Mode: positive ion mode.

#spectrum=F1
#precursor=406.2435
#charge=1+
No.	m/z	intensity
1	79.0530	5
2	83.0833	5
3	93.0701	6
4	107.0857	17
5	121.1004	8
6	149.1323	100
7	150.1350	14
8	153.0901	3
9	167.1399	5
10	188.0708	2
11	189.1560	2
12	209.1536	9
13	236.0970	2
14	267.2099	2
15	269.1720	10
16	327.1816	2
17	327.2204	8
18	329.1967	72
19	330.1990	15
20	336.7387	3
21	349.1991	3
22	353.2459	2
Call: Likely formula C19H32O8 ([M+NH4]+, ion C19H36NO8+). Class: Carboxylic acids and derivatives. It comes off at 5.2 min.
Peak assignments: 93.0701: C7H9+ | 107.0857: C8H11+ | 121.1004: C9H13+ | 149.1323: C11H17+ | 209.1536: C13H21O2+ | 329.1967: C17H29O6+

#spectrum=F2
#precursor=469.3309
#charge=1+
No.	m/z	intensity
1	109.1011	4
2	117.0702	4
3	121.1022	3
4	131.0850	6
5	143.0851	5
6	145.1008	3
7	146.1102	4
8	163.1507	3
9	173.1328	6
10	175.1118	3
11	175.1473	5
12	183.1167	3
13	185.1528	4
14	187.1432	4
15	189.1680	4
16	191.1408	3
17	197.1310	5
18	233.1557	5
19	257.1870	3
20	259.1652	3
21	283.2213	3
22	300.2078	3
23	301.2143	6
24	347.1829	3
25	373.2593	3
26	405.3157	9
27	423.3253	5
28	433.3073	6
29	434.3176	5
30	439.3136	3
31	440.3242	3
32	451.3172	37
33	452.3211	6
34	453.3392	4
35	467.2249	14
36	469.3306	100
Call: Ion formula C30H45O4+; adduct and structure open. It comes off at 5.3 min.
Ranked candidates: Ganoderic acid dm, CC(=CCCC(C)C1CCC2(C)C3=C(CCC12C)C1(C)CCC(=O)C(C)(C)C1CC3=O)C(=O)O as [M+H]+, p=19% | Quillaic acid, CC1(C)CCC2(C(=O)O)C(O)CC3(C)C(=CCC4C5(C)CCC(O)C(C)(C=O)C5CCC43C)C2C1 as [M+H-H2O]+, p=5% | ganoderic acid TR 1, CC(=CCCC(C)C1CC(O)C2(C)C3=CCC4C(C)(C)C(=O)CCC4(C)C3=CCC12C)C(=O)O as [M+H]+, p=4% | not listed, p=72%
Peak assignments: 109.1011: C8H13+ | 117.0702: C9H9+ | 131.0850: C10H11+ | 143.0851: C11H11+ | 145.1008: C11H13+ | 173.1328: C13H17+ | 175.1118: C12H15O+ | 175.1473: C13H19+ | 183.1167: C14H15+ | 185.1528: C11H21O2+ | 197.1310: C15H17+ | 301.2143: C20H29O2+ | 405.3157: C29H41O+ | 423.3253: C29H43O2+ | 433.3073: C30H41O2+ | 434.3176: C30H42O2+• | 451.3172: C30H43O3+ | 469.3306: C30H45O4+ precursor

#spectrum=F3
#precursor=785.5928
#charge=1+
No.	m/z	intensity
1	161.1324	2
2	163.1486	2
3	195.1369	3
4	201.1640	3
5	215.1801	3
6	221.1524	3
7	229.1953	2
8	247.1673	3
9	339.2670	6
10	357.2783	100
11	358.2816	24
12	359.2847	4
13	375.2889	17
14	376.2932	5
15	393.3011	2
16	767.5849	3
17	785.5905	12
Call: Ion formula C48H81O8+; adduct and structure open. Class: Steroids and steroid derivatives. It comes off at 5.3 min.
Peak assignments: 339.2670: C24H35O+ | 357.2783: C24H37O2+ | 375.2889: C24H39O3+ | 785.5905: C48H81O8+ precursor

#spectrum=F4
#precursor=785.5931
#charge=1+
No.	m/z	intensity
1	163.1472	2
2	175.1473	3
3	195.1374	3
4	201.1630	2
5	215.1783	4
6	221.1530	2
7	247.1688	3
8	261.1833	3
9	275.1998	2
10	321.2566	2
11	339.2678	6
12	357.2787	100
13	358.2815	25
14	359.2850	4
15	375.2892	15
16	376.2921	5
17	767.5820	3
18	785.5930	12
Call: Ion formula C48H81O8+; adduct and structure open. Class: Steroids and steroid derivatives. It comes off at 5.3 min.
Peak assignments: 215.1783: C16H23+ | 339.2678: C24H35O+ | 357.2787: C24H37O2+ | 375.2892: C24H39O3+ | 785.5930: C48H81O8+ precursor

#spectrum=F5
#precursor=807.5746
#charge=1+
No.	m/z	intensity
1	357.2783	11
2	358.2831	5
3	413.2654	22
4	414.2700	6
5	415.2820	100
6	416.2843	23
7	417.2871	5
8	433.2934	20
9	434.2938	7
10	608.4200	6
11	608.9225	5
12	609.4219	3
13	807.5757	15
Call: Ion formula C48H80NaO8+; adduct and structure open. Class: Steroids and steroid derivatives. It comes off at 5.3 min.
Peak assignments: 357.2783: C24H37O2+ | 807.5757: C48H80NaO8+ precursor

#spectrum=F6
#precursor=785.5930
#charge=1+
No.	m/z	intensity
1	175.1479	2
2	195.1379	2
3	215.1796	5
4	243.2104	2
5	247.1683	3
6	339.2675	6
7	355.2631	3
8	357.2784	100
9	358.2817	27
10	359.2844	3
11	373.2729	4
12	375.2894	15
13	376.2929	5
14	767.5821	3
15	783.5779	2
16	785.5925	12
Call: Ion formula C48H81O8+; adduct and structure open. Class: Steroids and steroid derivatives. It comes off at 5.3 min.
Peak assignments: 215.1796: C16H23+ | 339.2675: C24H35O+ | 357.2784: C24H37O2+ | 375.2894: C24H39O3+ | 785.5925: C48H81O8+ precursor

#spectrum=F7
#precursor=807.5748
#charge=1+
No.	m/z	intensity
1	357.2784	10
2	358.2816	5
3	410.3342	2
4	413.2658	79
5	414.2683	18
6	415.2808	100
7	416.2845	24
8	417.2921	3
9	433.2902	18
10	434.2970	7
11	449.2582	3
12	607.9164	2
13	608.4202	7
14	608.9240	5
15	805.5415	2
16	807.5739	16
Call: Ion formula C48H80NaO8+; adduct and structure open. Class: Steroids and steroid derivatives. It comes off at 5.3 min.
Peak assignments: 357.2784: C24H37O2+ | 415.2808: C24H40NaO4+ | 807.5739: C48H80NaO8+ precursor

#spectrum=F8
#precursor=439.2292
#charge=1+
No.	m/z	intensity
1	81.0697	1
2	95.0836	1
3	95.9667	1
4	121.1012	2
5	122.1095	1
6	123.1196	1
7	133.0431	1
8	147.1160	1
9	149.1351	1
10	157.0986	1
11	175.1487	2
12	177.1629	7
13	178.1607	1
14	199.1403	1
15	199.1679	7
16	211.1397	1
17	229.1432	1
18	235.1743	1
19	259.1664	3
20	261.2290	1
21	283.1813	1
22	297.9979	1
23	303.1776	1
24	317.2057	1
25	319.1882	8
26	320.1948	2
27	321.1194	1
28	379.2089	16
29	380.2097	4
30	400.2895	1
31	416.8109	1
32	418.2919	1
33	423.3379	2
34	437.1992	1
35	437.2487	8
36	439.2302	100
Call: Likely formula C21H36O8 ([M+Na]+, ion C21H36NaO8+). Class: Carboxylic acids and derivatives. It comes off at 5.7 min.
Peak assignments: 81.0697: C6H9+ | 121.1012: C9H13+ | 147.1160: C11H15+ | 175.1487: C13H19+ | 177.1629: C13H21+ | 199.1679: C12H23O2+ | 229.1432: C12H21O4+ | 259.1664: C15H24NaO2+ | 303.1776: C13H28NaO6+ | 379.2089: C19H32NaO6+ | 439.2302: C21H36NaO8+ precursor

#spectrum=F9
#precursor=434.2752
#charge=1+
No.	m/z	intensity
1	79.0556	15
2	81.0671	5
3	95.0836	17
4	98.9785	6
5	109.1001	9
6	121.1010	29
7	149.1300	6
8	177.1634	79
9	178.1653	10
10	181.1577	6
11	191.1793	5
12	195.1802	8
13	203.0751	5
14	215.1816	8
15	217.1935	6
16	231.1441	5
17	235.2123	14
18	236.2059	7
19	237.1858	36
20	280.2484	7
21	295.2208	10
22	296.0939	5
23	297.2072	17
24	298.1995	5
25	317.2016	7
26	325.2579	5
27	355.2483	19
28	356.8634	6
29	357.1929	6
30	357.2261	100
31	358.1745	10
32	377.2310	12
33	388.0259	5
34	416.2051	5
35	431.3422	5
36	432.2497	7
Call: Likely formula C21H36O8 ([M+NH4]+, ion C21H40NO8+). Class: Carboxylic acids and derivatives. It comes off at 5.7 min.
Ranked candidates for C21H36O8 [M+NH4]+: [7-acetyloxy-4,4-bis(3-acetyloxypropyl)heptyl] acetate, CC(=O)OCCCC(CCCOC(C)=O)(CCCOC(C)=O)CCCOC(C)=O, p=7% | [(2S,3S,4R)-2,3,4-triacetyloxytridecyl] acetate, CCCCCCCCCC(OC(C)=O)C(OC(C)=O)C(COC(C)=O)OC(C)=O, p=5% | not listed, p=88%
Peak assignments: 109.1001: C8H13+ | 121.1010: C9H13+ | 177.1634: C13H21+ | 181.1577: C12H21O+ | 191.1793: C14H23+ | 217.1935: C16H25+ | 237.1858: C15H25O2+ | 297.2072: C17H29O4+ | 298.1995: C16H28NO4+ | 355.2483: C20H35O5+ | 357.2261: C19H33O6+

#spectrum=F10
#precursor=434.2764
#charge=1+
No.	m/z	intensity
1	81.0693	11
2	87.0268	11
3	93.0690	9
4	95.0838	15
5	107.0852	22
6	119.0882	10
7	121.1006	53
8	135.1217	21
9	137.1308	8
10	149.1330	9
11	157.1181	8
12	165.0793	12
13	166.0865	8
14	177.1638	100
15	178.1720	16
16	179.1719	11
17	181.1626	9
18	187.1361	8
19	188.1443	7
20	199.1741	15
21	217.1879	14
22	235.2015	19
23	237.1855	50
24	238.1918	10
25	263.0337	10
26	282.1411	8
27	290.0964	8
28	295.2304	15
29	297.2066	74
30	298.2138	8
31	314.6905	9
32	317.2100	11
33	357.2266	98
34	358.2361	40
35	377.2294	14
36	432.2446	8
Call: Likely formula C21H36O8 ([M+NH4]+, ion C21H40NO8+). It comes off at 5.7 min.
Ranked candidates for C21H36O8 [M+NH4]+: [7-acetyloxy-4,4-bis(3-acetyloxypropyl)heptyl] acetate, CC(=O)OCCCC(CCCOC(C)=O)(CCCOC(C)=O)CCCOC(C)=O, p=7% | [(2S,3S,4R)-2,3,4-triacetyloxytridecyl] acetate, CCCCCCCCCC(OC(C)=O)C(OC(C)=O)C(COC(C)=O)OC(C)=O, p=5% | not listed, p=88%
Peak assignments: 81.0693: C6H9+ | 93.0690: C7H9+ | 107.0852: C8H11+ | 121.1006: C9H13+ | 149.1330: C11H17+ | 166.0865: C9H12NO2+ | 177.1638: C13H21+ | 237.1855: C15H25O2+ | 297.2066: C17H29O4+ | 317.2100: C20H29O3+ | 357.2266: C19H33O6+

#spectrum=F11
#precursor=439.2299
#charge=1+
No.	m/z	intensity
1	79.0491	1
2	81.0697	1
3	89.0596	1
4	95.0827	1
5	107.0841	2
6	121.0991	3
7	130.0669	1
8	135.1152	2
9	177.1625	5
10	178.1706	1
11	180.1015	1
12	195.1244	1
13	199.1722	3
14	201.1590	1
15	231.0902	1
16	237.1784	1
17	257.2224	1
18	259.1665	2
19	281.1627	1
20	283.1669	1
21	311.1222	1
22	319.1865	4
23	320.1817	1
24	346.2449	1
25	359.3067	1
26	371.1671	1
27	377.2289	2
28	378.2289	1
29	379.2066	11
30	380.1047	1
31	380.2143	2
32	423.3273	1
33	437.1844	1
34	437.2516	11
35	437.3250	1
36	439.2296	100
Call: Likely formula C21H36O8 ([M+Na]+, ion C21H36NaO8+). Class: Carboxylic acids and derivatives. It comes off at 5.7 min.
Peak assignments: 81.0697: C6H9+ | 89.0596: C4H9O2+ | 177.1625: C13H21+ | 259.1665: C15H24NaO2+ | 319.1865: C17H28NaO4+ | 371.1671: C16H28NaO8+ | 377.2289: C20H34NaO5+ | 379.2066: C19H32NaO6+ | 439.2296: C21H36NaO8+ precursor

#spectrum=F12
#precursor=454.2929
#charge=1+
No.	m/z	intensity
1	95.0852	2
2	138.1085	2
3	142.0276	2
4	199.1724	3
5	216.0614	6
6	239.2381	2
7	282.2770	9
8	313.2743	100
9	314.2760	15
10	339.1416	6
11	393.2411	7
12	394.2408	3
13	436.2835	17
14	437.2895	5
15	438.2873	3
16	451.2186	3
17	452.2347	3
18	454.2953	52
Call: [M+H]+ of LPE 16:0, C21H44NO7P (rule-based lipid annotation). It comes off at 5.7 min.
Peak assignments: 216.0614: C5H15NO6P+ | 282.2770: C18H36NO+ | 313.2743: C19H37O3+ | 393.2411: C19H38O6P+ | 436.2835: C21H43NO6P+ | 454.2953: C21H45NO7P+ precursor

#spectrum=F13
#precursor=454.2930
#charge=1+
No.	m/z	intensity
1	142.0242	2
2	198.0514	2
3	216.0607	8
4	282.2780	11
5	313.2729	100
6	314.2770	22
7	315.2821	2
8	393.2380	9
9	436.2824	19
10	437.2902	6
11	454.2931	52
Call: [M+H]+ of LPE 16:0, C21H44NO7P (rule-based lipid annotation). It comes off at 5.8 min.
Peak assignments: 282.2780: C18H36NO+ | 313.2729: C19H37O3+ | 393.2380: C19H38O6P+ | 436.2824: C21H43NO6P+ | 454.2931: C21H45NO7P+ precursor

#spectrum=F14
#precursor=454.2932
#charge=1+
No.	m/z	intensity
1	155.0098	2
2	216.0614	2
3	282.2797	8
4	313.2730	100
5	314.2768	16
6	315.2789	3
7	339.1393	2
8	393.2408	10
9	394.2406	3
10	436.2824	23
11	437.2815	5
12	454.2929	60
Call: Fragments are those of a lysophosphatidylethanolamine. Mass fits LPE 16:0, C21H44NO7P, as [M+H]+. Branching and the place of the chain on the backbone are not determined. It comes off at 5.8 min.
Peak assignments: 282.2797: C18H36NO+ | 313.2730: C19H37O3+ | 393.2408: C19H38O6P+ | 436.2824: C21H43NO6P+ | 454.2929: C21H45NO7P+ precursor

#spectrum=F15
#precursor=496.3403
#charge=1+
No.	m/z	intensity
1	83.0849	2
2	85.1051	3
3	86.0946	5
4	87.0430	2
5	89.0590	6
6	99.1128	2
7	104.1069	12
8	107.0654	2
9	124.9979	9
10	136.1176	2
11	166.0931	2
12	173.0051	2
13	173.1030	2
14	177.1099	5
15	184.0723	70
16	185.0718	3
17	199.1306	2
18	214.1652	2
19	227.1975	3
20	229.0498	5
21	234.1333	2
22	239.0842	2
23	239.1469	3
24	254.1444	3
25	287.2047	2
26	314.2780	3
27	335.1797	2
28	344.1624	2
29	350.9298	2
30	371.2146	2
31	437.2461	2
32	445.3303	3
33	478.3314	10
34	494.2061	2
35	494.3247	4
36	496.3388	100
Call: [M+H]+ of LPC 16:0, C24H50NO7P (rule-based lipid annotation). It comes off at 5.8 min.
Peak assignments: 104.1069: C5H14NO+ | 184.0723: C5H15NO4P+ | 496.3388: C24H51NO7P+ precursor

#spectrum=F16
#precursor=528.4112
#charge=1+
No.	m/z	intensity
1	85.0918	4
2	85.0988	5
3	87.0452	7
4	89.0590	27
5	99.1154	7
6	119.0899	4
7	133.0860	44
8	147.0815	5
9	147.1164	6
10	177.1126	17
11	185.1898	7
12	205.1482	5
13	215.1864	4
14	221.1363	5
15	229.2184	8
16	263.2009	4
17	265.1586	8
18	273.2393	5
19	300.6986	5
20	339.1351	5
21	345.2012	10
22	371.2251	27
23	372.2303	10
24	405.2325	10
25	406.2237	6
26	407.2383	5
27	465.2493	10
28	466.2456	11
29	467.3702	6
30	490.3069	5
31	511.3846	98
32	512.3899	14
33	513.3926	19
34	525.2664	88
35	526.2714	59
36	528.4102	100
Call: Likely formula C26H54O9 ([M+NH4]+, ion C26H58NO9+). It comes off at 5.9 min.
Ranked candidates for C26H54O9 [M+NH4]+: CCCCCCCCCCOCCOCCOCCOCCOCCOCCOCCOCCO, p=45% | CC(C)CCCCCCCOCCOCCOCCOCCOCCOCCOCCOCCO, p=5% | CCCCCC(CCC)COCCOCCOCCOCCOCCOCCOCCOCCO, p=4% | not listed, p=46%
Peak assignments: 89.0590: C4H9O2+ | 133.0860: C6H13O3+ | 147.1164: C11H15+ | 177.1126: C8H17O4+ | 185.1898: C12H25O+ | 263.2009: C17H27O2+ | 371.2251: C16H35O9+ | 511.3846: C26H55O9+ | 528.4102: C26H58NO9+ precursor

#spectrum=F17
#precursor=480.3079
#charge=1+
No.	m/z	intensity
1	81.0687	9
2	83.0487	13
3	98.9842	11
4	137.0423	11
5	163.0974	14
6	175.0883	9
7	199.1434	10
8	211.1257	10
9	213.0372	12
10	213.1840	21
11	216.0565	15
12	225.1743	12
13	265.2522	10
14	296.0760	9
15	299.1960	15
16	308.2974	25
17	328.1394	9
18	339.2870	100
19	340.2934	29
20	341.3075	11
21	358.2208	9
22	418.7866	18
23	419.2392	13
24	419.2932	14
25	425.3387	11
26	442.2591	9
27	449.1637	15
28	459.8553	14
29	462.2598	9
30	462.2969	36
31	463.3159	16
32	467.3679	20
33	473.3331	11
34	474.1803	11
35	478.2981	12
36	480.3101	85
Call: LPE 18:1, C23H46NO7P, [M+H]+; lysophosphatidylethanolamine by its class-specific fragments. It comes off at 5.9 min.
Peak assignments: 81.0687: C6H9+ | 83.0487: C5H7O+ | 98.9842: H4O4P+ | 213.1840: C13H25O2+ | 265.2522: C18H33O+ | 299.1960: C13H32O5P+ | 339.2870: C21H39O3+ | 419.2932: C22H44O5P+ | 462.2969: C23H45NO6P+ | 480.3101: C23H47NO7P+ precursor

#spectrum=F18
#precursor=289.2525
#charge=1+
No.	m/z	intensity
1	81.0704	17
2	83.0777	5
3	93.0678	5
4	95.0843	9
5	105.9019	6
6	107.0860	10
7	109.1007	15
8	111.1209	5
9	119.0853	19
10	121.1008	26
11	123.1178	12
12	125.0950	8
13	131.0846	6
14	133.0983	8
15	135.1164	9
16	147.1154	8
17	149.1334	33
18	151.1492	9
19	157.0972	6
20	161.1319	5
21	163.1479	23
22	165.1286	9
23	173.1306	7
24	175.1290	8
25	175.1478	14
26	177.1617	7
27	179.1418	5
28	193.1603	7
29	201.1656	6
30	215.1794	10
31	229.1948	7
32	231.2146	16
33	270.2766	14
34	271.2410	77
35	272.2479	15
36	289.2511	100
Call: Ion formula C20H33O+; adduct and structure open. It comes off at 6.0 min.
Peak assignments: 81.0704: C6H9+ | 107.0860: C8H11+ | 109.1007: C8H13+ | 119.0853: C9H11+ | 121.1008: C9H13+ | 125.0950: C8H13O+ | 131.0846: C10H11+ | 135.1164: C10H15+ | 161.1319: C12H17+ | 163.1479: C12H19+ | 175.1478: C13H19+ | 179.1418: C12H19O+ | 215.1794: C16H23+ | 229.1948: C17H25+ | 271.2410: C20H31+ | 272.2479: C20H32+• | 289.2511: C20H33O+ precursor

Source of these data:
Species: Homo sapiens
Instrument: maXis impact HD
Extract: 90% ethanol-water
Method: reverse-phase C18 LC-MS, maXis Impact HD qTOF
Material: stool (fecal swab)
Data set: American Gut Phase 1 - Metabolomics
Tags: human, stool, fecal, metabolome
